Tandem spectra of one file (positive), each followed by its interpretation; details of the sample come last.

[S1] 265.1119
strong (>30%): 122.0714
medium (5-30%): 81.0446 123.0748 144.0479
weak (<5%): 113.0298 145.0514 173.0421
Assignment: C12H17N4OS, seen as [M]+. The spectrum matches Thiamine, Cc1ncc(C[n+]2csc(CCO)c2C)c(=N)[nH]1 (MSI level 2). Class: Diazines. Retention 1.2 min.
Peak formulas, by exact mass: 81.0446 C4H5N2+; 122.0714 C6H8N3+ (*Cc1cnc(C)[nH]c1=N); 144.0479 C6H10NOS+

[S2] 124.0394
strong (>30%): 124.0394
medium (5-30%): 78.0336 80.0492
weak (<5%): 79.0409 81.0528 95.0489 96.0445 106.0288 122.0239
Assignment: nicotinic acid, C6H5NO2, [M+H]+, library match (level 2). SMILES O=C(O)c1cccnc1 The spectrum does not separate it from Isonicotinic acid (O=C(O)c1ccncc1). Retention 1.4 min.
Peak formulas, by exact mass: 78.0336 C5H4N+; 79.0409 C5H5N+•; 80.0492 C5H6N+; 106.0288 C6H4NO+; 124.0394 C6H6NO2+ (precursor)

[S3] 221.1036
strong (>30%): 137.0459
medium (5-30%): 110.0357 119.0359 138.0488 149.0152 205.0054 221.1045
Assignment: C10H13N4O2+; most likely C10H12N4O2 as [M+H]+. No structure assigned. Likely class: Imidazopyrimidines. Estimated probability 0.95. Retention 6.3 min.
Structure candidates for C10H12N4O2 [M+H]+, most likely first: 2-(6-oxo-1H-purin-9-yl)pentanal, CCCC(C=O)n1cnc2c(=O)[nH]cnc21, p=0.28; 9-[(E)-4-hydroxy-3-methylbut-2-enyl]-1H-purin-6-one, CC(=CCn1cnc2c(=O)[nH]cnc21)CO, p=0.13; 2-(6-oxo-1H-purin-7-yl)pentanal, CCCC(C=O)n1cnc2nc[nH]c(=O)c21, p=0.09; 9-(4-oxopentan-2-yl)-1H-purin-6-one, CC(=O)CC(C)n1cnc2c(=O)[nH]cnc21, p=0.07; 7-(4-oxopentan-2-yl)-1H-purin-6-one, CC(=O)CC(C)n1cnc2nc[nH]c(=O)c21, p=0.05; something else, p=0.38
Peak formulas, by exact mass: 110.0357 C4H4N3O+; 119.0359 C5H3N4+; 137.0459 C5H5N4O+; 221.1045 C10H13N4O2+ (precursor)

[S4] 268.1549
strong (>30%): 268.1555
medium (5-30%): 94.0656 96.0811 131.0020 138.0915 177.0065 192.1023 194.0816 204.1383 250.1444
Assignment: C14H22NO4+; most likely C14H21NO4 as [M+H]+. No structure assigned. Estimated probability 0.79. Retention 6.4 min.
Peak formulas, by exact mass: 94.0656 C6H8N+; 96.0811 C6H10N+; 138.0915 C8H12NO+; 192.1023 C11H14NO2+; 194.0816 C10H12NO3+; 204.1383 C13H18NO+; 250.1444 C14H20NO3+; 268.1555 C14H22NO4+ (precursor)

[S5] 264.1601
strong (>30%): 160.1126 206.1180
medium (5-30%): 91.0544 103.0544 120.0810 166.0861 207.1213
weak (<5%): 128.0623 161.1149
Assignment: C15H22NO3+; most likely C15H21NO3 as [M+H]+. No structure assigned. Likely class: Carboxylic acids and derivatives. Estimated probability 0.99. Retention 7.6 min.
Structure candidates for C15H21NO3 [M+H]+, most likely first: CC(=O)CC(C)(C)NC(Cc1ccccc1)C(=O)O (in silico), p=0.11; something else, p=0.89
Peak formulas, by exact mass: 91.0544 C7H7+; 103.0544 C8H7+; 120.0810 C8H10N+; 160.1126 C11H14N+; 166.0861 C9H12NO2+; 206.1180 C12H16NO2+

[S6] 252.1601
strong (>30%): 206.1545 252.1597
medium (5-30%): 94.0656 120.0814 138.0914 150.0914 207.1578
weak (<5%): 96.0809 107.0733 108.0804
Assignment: C14H22NO3+; most likely C14H21NO3 as [M+H]+. No structure assigned. Estimated probability 0.99. Retention 11.8 min.
Peak formulas, by exact mass: 94.0656 C6H8N+; 120.0814 C8H10N+; 138.0914 C8H12NO+; 150.0914 C9H12NO+; 206.1545 C13H20NO+; 252.1597 C14H22NO3+ (precursor)

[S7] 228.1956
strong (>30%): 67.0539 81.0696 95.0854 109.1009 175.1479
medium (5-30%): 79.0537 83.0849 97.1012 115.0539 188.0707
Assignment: Composition C13H26NO2+; not identified further. Estimated probability 1.00. Retention 12.5 min.
Peak formulas, by exact mass: 67.0539 C5H7+; 79.0537 C6H7+; 81.0696 C6H9+; 83.0849 C6H11+; 95.0854 C7H11+; 97.1012 C7H13+; 109.1009 C8H13+; 175.1479 C13H19+

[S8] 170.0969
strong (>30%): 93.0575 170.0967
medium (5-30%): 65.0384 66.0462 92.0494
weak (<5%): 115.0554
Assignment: Composition C12H12N+; not identified further. Estimated probability 1.00. Retention 14.0 min.
Peak formulas, by exact mass: 65.0384 C5H5+; 92.0494 C6H6N+; 93.0575 C6H7N+•; 115.0554 C9H7+; 170.0967 C12H12N+ (precursor)

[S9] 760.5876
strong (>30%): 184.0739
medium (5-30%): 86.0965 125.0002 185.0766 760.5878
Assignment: C42H83NO8P+; most likely C42H82NO8P as [M+H]+. No structure assigned. Estimated probability 0.93. Retention 14.8 min.
Peak formulas, by exact mass: 86.0965 C5H12N+; 125.0002 C2H6O4P+; 184.0739 C5H15NO4P+; 760.5878 C42H83NO8P+ (precursor)

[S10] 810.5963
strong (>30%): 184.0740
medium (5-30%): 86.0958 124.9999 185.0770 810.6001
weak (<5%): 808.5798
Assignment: Lipid: PC 38:4 (C46H84NO8P, [M+H]+). Retention 15.0 min.
Peak formulas, by exact mass: 86.0958 C5H12N+; 124.9999 C2H6O4P+; 184.0740 C5H15NO4P+; 810.6001 C46H85NO8P+ (precursor)

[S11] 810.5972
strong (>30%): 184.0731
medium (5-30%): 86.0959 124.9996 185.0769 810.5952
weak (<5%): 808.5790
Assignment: PC 38:4, C46H84NO8P, [M+H]+; phosphatidylcholine by its class-specific fragments. Retention 15.4 min.
Peak formulas, by exact mass: 86.0959 C5H12N+; 124.9996 C2H6O4P+; 184.0731 C5H15NO4P+; 810.5952 C46H85NO8P+ (precursor)

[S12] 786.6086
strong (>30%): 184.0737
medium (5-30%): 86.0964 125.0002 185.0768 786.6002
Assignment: Composition C44H85NO8P+; not identified further. Likely class: Glycerophospholipids. Estimated probability 1.00. Retention 15.8 min.
Peak formulas, by exact mass: 86.0964 C5H12N+; 125.0002 C2H6O4P+; 184.0737 C5H15NO4P+; 786.6002 C44H85NO8P+ (precursor)

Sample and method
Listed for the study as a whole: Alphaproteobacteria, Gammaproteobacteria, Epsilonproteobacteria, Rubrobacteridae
Mass spectrometer: maXis
Sample metadata: method: C18 reversed phase, positive ESI, maXis QToF; extract: acetone extract of biomass; material: bacterial cells
Project: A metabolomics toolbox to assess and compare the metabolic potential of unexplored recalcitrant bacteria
